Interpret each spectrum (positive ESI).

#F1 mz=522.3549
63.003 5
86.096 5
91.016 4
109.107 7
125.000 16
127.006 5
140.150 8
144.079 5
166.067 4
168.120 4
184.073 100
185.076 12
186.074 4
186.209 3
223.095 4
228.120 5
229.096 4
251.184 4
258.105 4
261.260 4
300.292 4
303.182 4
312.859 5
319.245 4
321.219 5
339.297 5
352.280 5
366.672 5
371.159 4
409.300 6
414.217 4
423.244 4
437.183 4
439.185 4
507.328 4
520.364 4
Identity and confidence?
Ion formula C26H53NO7P+; adduct and structure open. Likely class: Glycerophospholipids. tR 6.8 min.
Peaks: 86.096 C5H12N+ | 125.000 C2H6O4P+ | 184.073 C5H15NO4P+ | 223.095 C12H15O4+ | 300.292 C18H38NO2+ | 321.219 C16H34O4P+

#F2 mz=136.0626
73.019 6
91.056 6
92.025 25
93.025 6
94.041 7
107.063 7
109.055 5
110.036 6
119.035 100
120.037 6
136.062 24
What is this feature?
Ion formula C5H6N5+; adduct and structure open. Likely class: Imidazopyrimidines. tR 0.3 min.
Peaks: 92.025 C4H2N3+ loss of CH4N2 | 94.041 C4H4N3+ loss of CH2N2 | 119.035 C5H3N4+ loss of NH3 | 136.062 precursor

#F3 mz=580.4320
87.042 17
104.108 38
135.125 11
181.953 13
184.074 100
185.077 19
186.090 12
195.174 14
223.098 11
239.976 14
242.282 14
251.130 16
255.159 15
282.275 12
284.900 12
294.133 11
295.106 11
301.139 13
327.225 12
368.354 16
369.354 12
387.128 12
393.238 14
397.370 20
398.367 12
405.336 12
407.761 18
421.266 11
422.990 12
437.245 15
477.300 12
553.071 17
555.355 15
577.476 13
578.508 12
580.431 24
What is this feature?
[M+H]+ of LPC 22:0, C30H62NO7P (rule-based lipid annotation). tR 9.1 min.
Peaks: 104.108 C5H14NO+ | 184.074 C5H15NO4P+ | 186.090 C5H17NO4P+ | 195.174 C13H23O+ | 223.098 C12H15O4+ | 255.159 C14H23O4+ | 301.139 C11H26O7P+ | 368.354 C23H46NO2+ | 369.354 C27H45+ | 393.238 C19H38O6P+ loss of C11H25NO | 397.370 C25H49O3+ loss of C5H14NO4P | 580.431 precursor

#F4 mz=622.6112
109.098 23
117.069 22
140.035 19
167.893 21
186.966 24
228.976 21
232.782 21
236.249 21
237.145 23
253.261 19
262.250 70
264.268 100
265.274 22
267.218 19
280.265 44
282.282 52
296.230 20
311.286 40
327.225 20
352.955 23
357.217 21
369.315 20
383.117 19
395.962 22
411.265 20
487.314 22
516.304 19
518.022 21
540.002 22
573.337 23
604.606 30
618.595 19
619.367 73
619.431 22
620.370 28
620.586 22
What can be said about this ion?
Fragments are those of a ceramide. Mass fits Cer 40:1;O2, C40H79NO3, as [M+H]+. tR 11.4 min.
Peaks: 117.069 C9H9+ | 264.268 C18H34N+ | 280.265 C18H34NO+ | 604.606 C40H78NO2+ loss of H2O

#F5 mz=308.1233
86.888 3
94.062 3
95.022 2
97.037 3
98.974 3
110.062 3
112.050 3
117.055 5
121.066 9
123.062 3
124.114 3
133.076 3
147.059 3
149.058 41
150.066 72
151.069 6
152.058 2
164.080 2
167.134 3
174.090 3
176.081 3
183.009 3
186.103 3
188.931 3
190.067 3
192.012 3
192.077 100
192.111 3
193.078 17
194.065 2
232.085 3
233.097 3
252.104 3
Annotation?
C14H18N3O5+; most likely C14H17N3O5 as [M+H]+. No structure assigned. Likely class: Pyrimidine nucleosides. tR 0.8 min.
Possible structures for C14H17N3O5 [M+H]+ (probability): CC(=O)Cc1cnc2ccn(C3CC(O)C(CO)O3)c(=O)n12: 0.48 | CC(=O)Cc1cn2c(=O)n(C3CC(O)C(CO)O3)ccc2n1 (in silico): 0.03 | not listed: 0.49
Peaks: 117.055 C5H9O3+ loss of C9H9N3O2 | 121.066 C8H9O+ loss of C6H9N3O4 | 150.066 C7H8N3O+ loss of C7H10O4 | 192.077 C9H10N3O2+ loss of C5H8O3

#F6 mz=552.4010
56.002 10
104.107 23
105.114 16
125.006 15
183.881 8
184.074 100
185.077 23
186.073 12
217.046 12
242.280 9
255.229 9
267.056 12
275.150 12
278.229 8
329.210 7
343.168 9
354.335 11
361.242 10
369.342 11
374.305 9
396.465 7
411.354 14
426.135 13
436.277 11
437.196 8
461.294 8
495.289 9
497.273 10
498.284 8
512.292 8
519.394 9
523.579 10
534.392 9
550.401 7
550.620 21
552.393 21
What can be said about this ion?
Level 3: LPC 20:0 | C28H58NO7P | [M+H]+. tR 8.2 min.
Peaks: 104.107 C5H14NO+ | 184.074 C5H15NO4P+ | 217.046 C5H14O7P+ | 329.210 C14H34O6P+ | 354.335 C22H44NO2+ loss of C6H15O5P | 534.392 C28H57NO6P+ loss of H2O

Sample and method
Organism listed for the study: Homo sapiens
Mass spectrometer: maXis
Preparation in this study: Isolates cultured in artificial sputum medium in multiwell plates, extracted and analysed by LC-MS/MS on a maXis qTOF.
Medium: artificial sputum medium
Material: culture
Dataset: CF Strains ASM Media
Repository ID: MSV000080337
